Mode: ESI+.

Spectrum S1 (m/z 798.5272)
(86.096 4)[C5H12N+] (125.000 2) (184.073 100) (185.076 2)
ID: The ion is C41H78NNaO10P+. Class: Glycerophospholipids. This ion alone may not settle the call. Estimated probability 0.93. Retention time: 329 s. CE 30.

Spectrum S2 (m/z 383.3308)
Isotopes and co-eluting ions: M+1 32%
(97.102 15)[C7H13+] (106.026 14) (123.080 14)[C8H11O+] (159.116 14)[C12H15+] (171.117 15)[C13H15+] (365.320 66)[C27H41+] (383.329 100)[precursor]
ID: The ion is C27H43O+. Estimated probability 0.97. Retention time: 330 s. CE 30.
Structure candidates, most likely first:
cholesta-5,7-dien-3beta,25-diol, CC(CCCC(C)(C)O)C1CCC2C3=CC=C4CC(O)CCC4(C)C3CCC21C as [M+H-H2O]+, p=0.31
25-Hydroxytachysterol 3, CC1=C(C=CC2=CCCC3(C)C2CCC3C(C)CCCC(C)(C)O)CC(O)CC1 as [M+H-H2O]+, p=0.11
CC(C)CCCC(C)C1CCC2C3=CC=C4CC(O)CCC4(C)C3=CCC21C as [M+H]+, p=0.10
CC(CC1CCCC1)C1CCC2C3=CC=C4CC(O)CCC4(C)C3CCC21C as [M+H]+, p=0.08
none of these, p=0.40

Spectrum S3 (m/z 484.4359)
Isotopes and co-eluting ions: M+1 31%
(60.081 9)[C3H10N+] (85.028 82)[C4H5O2+] (88.111 7)[C5H14N+] (129.136 3) (196.914 3) (202.085 6) (216.268 3) (425.362 9)[C26H49O4+] (484.435 100)[precursor]
ID: acylcarnitine; CAR 22:0; C29H57NO4; [M+H]+. Retention time: 354 s. CE 30.

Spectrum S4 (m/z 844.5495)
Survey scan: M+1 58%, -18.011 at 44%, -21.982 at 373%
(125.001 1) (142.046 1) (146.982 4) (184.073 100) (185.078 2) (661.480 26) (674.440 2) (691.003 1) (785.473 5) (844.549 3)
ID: No annotation. Retention time: 348 s. CE 30.

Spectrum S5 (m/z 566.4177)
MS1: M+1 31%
(88.112 6)[C5H14N+] (104.107 62)[C5H14NO+] (184.073 100)[C5H15NO4P+] (195.019 4) (264.181 4) (548.409 10) (566.418 22)[precursor]
ID: Lipid: LPC 21:0 (C29H60NO7P, [M+H]+). Retention time: 332 s. CE 30.

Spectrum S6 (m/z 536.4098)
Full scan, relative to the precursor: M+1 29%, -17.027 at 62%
(65.933 5) (88.112 7)[C5H14N+] (396.289 15)[C26H38NO2+] (436.321 38)[C29H42NO2+] (437.328 5)[C29H43NO2+•] (526.785 4) (536.409 100)[precursor]
ID: Best formula C35H53NO3 as [M+H]+; not identified further. Retention time: 350 s. CE 30.

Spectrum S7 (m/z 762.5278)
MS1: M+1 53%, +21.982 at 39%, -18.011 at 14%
(184.073 100)[C5H15NO4P+] (246.067 6) (250.011 6)[C7H9NO7P+] (277.220 8) (328.935 6) (407.082 6) (434.816 5) (603.500 23) (621.494 6) (702.447 11)[C37H67O10P+•] (706.577 6)
ID: The ion is C40H77NO10P+. Estimated probability 0.90. Retention time: 331 s. CE 30.

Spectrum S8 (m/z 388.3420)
(57.070 9)[C4H9+] (59.060 7) (71.085 10)[C5H11+] (74.086 4) (88.112 25) (88.919 4) (101.060 13)[C5H9O2+] (111.044 25)[C6H7O2+] (129.054 100)[C6H9O3+] (147.065 29)[C6H11O4+] (217.878 5) (254.044 4) (255.711 4)
ID: The ion is C22H46NO4+. Class: Fatty Acyls. Estimated probability 1.00. Retention time: 336 s. CE 30.

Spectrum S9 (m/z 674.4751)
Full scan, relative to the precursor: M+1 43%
(89.060 7) (110.887 8) (174.933 7) (184.073 100)[C5H15NO4P+] (414.426 6)
ID: Fragments are those of a phosphatidylcholine. Mass fits PC 28:2, C36H68NO8P, as [M+H]+. Retention time: 344 s. CE 30.

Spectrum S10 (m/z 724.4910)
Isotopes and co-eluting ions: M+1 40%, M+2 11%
(86.096 3) (124.999 1) (184.073 100)[C5H15NO4P+] (185.076 1) (724.485 1)[precursor]
ID: Ion C40H71NO8P+, likely [M+H]+ of C40H70NO8P; structure open. Estimated probability 0.98. Retention time: 352 s. CE 30.

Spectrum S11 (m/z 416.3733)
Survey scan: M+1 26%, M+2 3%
(59.060 35) (60.081 5) (69.070 5)[C5H9+] (74.096 13) (81.070 9)[C6H9+] (88.112 100) (95.085 14)[C7H11+] (97.064 17)[C6H9O+] (99.044 16)[C5H7O2+] (99.080 5)[C6H11O+] (101.060 7)[C5H9O2+] (102.127 25) (107.086 6)[C8H11+] (109.065 7)[C7H9O+] (109.101 14)[C8H13+] (111.044 8)[C6H7O2+] (111.081 6)[C7H11O+] (113.060 10)[C6H9O2+] (115.076 6)[C6H11O2+] (119.085 35)[C9H11+] (120.088 16) (121.101 11)[C9H13+] (123.042 6) (123.080 15)[C8H11O+] (123.116 13)[C9H15+] (125.096 6)[C8H13O+] (129.054 5)[C6H9O3+] (135.117 7)[C10H15+] (137.096 7)[C9H13O+] (137.132 6)[C10H17+] (139.075 5)[C8H11O2+] (141.091 7)[C8H13O2+] (149.132 6)[C11H17+] (155.069 5)[C8H11O3+] (157.087 5) (169.086 11)[C9H13O3+]
ID: The ion is C24H50NO4+. Estimated probability 0.93. Retention time: 340 s. CE 30.

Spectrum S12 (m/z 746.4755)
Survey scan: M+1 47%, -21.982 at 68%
(133.086 20) (184.074 100)[C5H15NO4P+] (309.357 15) (533.334 14) (587.477 18) (605.481 26)[C40H63NO3+•] (617.450 17)
ID: [M+H]+ of PC 34:8, C42H68NO8P (rule-based lipid annotation). Retention time: 336 s. CE 30.

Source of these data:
Source: Caenorhabditis elegans
MS platform: Thermo Orbitrap ID-X Tribrid
Genotype: wild type
Time: day 1 adult
Medium: NGM plates with OP50, 51 mM NaCl
Material: whole worms (day 1 adults)
Method: positive mode lipidomics, C18
Sample: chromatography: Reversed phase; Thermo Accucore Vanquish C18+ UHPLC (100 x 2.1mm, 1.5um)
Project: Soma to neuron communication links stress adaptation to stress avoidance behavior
